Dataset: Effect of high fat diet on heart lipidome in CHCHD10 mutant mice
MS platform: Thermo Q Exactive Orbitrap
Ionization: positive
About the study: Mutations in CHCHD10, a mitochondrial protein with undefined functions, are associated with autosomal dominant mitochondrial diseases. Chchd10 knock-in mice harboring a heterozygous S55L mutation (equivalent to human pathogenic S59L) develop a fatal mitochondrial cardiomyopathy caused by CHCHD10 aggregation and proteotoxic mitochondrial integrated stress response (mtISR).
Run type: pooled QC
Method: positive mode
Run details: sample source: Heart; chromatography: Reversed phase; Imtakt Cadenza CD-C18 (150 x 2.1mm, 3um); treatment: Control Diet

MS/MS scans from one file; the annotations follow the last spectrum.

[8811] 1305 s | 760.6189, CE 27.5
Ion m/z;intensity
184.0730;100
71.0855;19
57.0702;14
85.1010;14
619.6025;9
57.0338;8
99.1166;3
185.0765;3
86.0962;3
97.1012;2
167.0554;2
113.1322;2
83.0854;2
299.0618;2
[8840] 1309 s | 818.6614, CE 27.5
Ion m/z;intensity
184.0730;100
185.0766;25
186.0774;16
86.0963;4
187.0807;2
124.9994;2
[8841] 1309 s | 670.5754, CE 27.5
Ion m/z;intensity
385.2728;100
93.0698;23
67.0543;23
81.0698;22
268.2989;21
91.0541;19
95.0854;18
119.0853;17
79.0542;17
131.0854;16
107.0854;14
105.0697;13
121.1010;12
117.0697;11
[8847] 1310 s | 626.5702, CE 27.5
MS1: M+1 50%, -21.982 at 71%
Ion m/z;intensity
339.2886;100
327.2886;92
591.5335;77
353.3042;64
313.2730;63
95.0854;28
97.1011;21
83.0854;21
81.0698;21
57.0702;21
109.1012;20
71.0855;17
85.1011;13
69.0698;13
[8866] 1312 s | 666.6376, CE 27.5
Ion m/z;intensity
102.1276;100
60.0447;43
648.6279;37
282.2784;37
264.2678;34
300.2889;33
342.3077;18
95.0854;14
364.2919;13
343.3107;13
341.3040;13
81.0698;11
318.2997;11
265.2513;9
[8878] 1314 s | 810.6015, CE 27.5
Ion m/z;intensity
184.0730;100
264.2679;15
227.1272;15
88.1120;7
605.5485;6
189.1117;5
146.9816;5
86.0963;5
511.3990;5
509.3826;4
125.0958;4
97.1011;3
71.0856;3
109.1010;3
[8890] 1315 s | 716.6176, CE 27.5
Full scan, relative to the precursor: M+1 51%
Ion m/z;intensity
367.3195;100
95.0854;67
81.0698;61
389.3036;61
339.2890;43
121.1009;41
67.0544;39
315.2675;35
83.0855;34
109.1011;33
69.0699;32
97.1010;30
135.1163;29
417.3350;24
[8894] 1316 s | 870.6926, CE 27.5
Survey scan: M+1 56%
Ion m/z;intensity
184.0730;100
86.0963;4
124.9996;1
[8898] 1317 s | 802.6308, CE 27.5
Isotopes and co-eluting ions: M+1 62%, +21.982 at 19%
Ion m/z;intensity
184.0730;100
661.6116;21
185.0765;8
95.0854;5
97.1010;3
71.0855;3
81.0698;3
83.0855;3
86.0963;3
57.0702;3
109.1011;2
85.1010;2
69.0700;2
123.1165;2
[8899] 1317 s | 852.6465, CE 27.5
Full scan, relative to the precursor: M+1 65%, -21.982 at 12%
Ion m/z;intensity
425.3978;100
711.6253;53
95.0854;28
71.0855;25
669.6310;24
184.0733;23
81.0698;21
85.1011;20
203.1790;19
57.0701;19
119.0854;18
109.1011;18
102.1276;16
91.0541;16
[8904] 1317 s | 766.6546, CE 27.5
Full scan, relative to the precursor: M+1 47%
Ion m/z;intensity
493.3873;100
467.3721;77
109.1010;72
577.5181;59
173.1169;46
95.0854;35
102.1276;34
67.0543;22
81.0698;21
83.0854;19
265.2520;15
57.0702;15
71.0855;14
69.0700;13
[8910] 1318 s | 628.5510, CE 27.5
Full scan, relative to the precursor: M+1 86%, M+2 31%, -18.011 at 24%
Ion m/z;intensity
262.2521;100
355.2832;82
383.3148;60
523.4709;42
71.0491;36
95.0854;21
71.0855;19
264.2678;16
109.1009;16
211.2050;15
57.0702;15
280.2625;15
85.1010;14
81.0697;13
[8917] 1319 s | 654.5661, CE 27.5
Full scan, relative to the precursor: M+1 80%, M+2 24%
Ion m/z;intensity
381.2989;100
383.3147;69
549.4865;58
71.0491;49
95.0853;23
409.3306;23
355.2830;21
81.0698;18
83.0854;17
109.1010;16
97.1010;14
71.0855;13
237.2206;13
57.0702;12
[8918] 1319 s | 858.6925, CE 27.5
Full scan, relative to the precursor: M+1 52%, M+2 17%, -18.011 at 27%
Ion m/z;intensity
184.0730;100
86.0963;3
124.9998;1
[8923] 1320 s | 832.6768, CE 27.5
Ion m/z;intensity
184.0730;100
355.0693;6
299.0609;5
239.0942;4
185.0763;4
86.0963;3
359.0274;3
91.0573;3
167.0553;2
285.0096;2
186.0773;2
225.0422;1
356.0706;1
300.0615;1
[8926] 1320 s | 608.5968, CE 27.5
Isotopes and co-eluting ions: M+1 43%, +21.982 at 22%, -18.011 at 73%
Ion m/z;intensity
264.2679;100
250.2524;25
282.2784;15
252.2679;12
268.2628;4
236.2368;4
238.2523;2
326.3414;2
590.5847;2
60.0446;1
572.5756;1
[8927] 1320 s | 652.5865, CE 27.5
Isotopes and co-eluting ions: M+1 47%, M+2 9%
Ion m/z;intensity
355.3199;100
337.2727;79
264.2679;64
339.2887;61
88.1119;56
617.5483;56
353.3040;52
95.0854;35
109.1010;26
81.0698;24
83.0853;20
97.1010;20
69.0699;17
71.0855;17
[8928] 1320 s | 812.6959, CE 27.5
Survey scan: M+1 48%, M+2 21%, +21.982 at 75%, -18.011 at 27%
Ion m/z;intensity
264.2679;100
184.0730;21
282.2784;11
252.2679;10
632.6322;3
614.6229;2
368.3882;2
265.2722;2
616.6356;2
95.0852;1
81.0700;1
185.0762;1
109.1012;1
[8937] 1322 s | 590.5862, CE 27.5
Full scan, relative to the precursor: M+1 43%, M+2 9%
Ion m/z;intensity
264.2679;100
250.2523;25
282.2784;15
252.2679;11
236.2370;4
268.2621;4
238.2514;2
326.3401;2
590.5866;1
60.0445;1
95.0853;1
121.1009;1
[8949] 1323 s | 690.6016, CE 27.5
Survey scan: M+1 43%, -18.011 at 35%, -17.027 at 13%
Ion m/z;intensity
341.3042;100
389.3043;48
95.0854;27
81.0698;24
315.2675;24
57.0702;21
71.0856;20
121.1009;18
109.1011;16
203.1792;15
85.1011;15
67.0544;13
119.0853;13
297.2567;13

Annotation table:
8811 (760.6189): The ion is C43H87NO7P+. Likely class: Glycerophospholipids. Confidence 0.98.
Peaks: 619.6025 C41H79O3+; 85.1010 C6H13+; 71.0855 C5H11+; 57.0702 C4H9+; 57.0338 C3H5O+
8840 (818.6614): C46H93NO8P+; most likely C46H92NO8P as [M+H]+. No structure assigned. Likely class: Glycerophospholipids.
8841 (670.5754): The ion is C43H76NO4+. Confidence 0.97.
Peaks: 385.2728 C25H37O3+; 268.2989 C18H38N+; 131.0854 C10H11+; 121.1010 C9H13+; 119.0853 C9H11+; 117.0697 C9H9+; 107.0854 C8H11+; 105.0697 C8H9+; 95.0854 C7H11+; 93.0698 C7H9+; 91.0541 C7H7+; 81.0698 C6H9+; 79.0542 C6H7+; 67.0543 C5H7+
8847 (626.5702): Fragments are those of a diacylglycerol. Mass fits DG 35:1, C38H72O5, as [M+NH4]+. Sum composition; the individual chains are not resolved.
Peaks: 591.5335 C38H71O4+ (loss of H2O + NH3); 353.3042 C22H41O3+; 339.2886 C21H39O3+; 327.2886 C20H39O3+; 313.2730 C19H37O3+; 109.1012 C8H13+; 97.1011 C7H13+; 95.0854 C7H11+; 85.1011 C6H13+; 83.0854 C6H11+; 81.0698 C6H9+; 71.0855 C5H11+; 69.0698 C5H9+; 57.0702 C4H9+
8866 (666.6376): C42H84NO4+; most likely C42H83NO4 as [M+H]+. No structure assigned. Likely class: Sphingolipids.
Peaks: 648.6279 C42H82NO3+ (loss of H2O); 341.3040 C21H41O3+; 318.2997 C18H40NO3+; 300.2889 C18H38NO2+; 282.2784 C18H36NO+; 265.2513 C18H33O+; 264.2678 C18H34N+; 102.1276 C6H16N+; 95.0854 C7H11+; 81.0698 C6H9+; 60.0447 C2H6NO+
8878 (810.6015): [M+H]+ of PC 38:4, C46H84NO8P. Confidence 0.91.
Peaks: 605.5485 C39H73O4+; 264.2679 C18H34N+; 227.1272 C12H19O4+; 189.1117 C9H17O4+; 88.1120 C5H14N+; 86.0963 C5H12N+
8890 (716.6176): Lipid: DG 42:5 (C45H78O5, [M+NH4]+).
Peaks: 417.3350 C27H45O3+; 389.3036 C25H41O3+; 367.3195 C23H43O3+; 339.2890 C21H39O3+; 315.2675 C22H35O+; 135.1163 C10H15+; 121.1009 C9H13+; 109.1011 C8H13+; 97.1010 C7H13+; 95.0854 C7H11+; 83.0855 C6H11+; 81.0698 C6H9+; 69.0699 C5H9+; 67.0544 C5H7+
8894 (870.6926): C50H97NO8P+; most likely C50H96NO8P as [M+H]+. No structure assigned. Likely class: Glycerophospholipids.
8898 (802.6308): The ion is C45H89NO8P+.
Peaks: 661.6116 C43H81O4+; 95.0854 C7H11+
8899 (852.6465): The ion is C49H91NO8P+. Likely class: Glycerophospholipids. Confidence 0.98.
Peaks: 711.6253 C47H83O4+; 669.6310 C42H86O3P+; 425.3978 C27H53O3+; 203.1790 C15H23+; 119.0854 C9H11+; 109.1011 C8H13+; 102.1276 C6H16N+; 95.0854 C7H11+; 91.0541 C7H7+; 85.1011 C6H13+; 81.0698 C6H9+; 71.0855 C5H11+; 57.0701 C4H9+
8904 (766.6546): The ion is C46H88NO7+. Confidence 1.00.
Peaks: 577.5181 C37H69O4+; 493.3873 C30H53O5+; 467.3721 C28H51O5+; 265.2520 C18H33O+; 173.1169 C9H17O3+; 109.1010 C8H13+; 95.0854 C7H11+; 83.0854 C6H11+; 81.0698 C6H9+; 71.0855 C5H11+; 69.0700 C5H9+; 67.0543 C5H7+; 57.0702 C4H9+
8910 (628.5510): The ion is C37H74NO6+. Likely class: Glycerolipids.
Peaks: 523.4709 C33H63O4+; 383.3148 C23H43O4+; 355.2832 C21H39O4+; 280.2625 C18H34NO+; 264.2678 C18H34N+; 262.2521 C18H32N+; 211.2050 C14H27O+; 109.1009 C8H13+; 95.0854 C7H11+; 85.1010 C6H13+; 81.0697 C6H9+; 71.0855 C5H11+; 71.0491 C4H7O+; 57.0702 C4H9+
8917 (654.5661): C39H76NO6+; most likely C39H72O6 as [M+NH4]+. No structure assigned. Likely class: Glycerolipids. Confidence 0.98.
Peaks: 549.4865 C35H65O4+; 409.3306 C25H45O4+; 383.3147 C23H43O4+; 381.2989 C23H41O4+; 355.2830 C21H39O4+; 237.2206 C16H29O+; 109.1010 C8H13+; 97.1010 C7H13+; 95.0853 C7H11+; 83.0854 C6H11+; 81.0698 C6H9+; 71.0855 C5H11+; 71.0491 C4H7O+; 57.0702 C4H9+
8918 (858.6925): C49H97NO8P+; most likely C49H96NO8P as [M+H]+. No structure assigned. Likely class: Glycerophospholipids.
8923 (832.6768): [M+H]+ of PC 39:0, C47H94NO8P.
8926 (608.5968): [M+H]+ of Cer 18:1;O2/21:0, C39H77NO3 (rule-based lipid annotation).
Peaks: 282.2784 C18H36NO+; 264.2679 C18H34N+; 252.2679 C17H34N+; 250.2524 C17H32N+
8927 (652.5865): The ion is C40H78NO5+. Confidence 0.99.
Peaks: 617.5483 C40H73O4+ (loss of H2O + NH3); 355.3199 C22H43O3+; 353.3040 C22H41O3+; 339.2887 C21H39O3+; 337.2727 C21H37O3+; 264.2679 C18H34N+; 109.1010 C8H13+; 97.1010 C7H13+; 95.0854 C7H11+; 83.0853 C6H11+; 81.0698 C6H9+; 71.0855 C5H11+; 69.0699 C5H9+
8928 (812.6959): Head-group and chain ions give hexosylceramide: HexCer 18:1;O2/24:0, C48H93NO8, [M+H]+.
Peaks: 282.2784 C18H36NO+; 264.2679 C18H34N+; 252.2679 C17H34N+
8937 (590.5862): Head-group and chain ions give ceramide: Cer 18:1;O2/21:0, C39H77NO3, [M+H-H2O]+.
Peaks: 590.5866 C39H76NO2+ (precursor); 282.2784 C18H36NO+; 264.2679 C18H34N+; 252.2679 C17H34N+; 250.2523 C17H32N+
8949 (690.6016): diacylglycerol; DG 18:0_22:4; C43H76O5; [M+NH4]+.
Peaks: 389.3043 C25H41O3+; 341.3042 C21H41O3+; 315.2675 C22H35O+; 297.2567 C22H33+; 203.1792 C15H23+; 121.1009 C9H13+; 119.0853 C9H11+; 109.1011 C8H13+; 95.0854 C7H11+; 85.1011 C6H13+; 81.0698 C6H9+; 71.0856 C5H11+; 67.0544 C5H7+; 57.0702 C4H9+
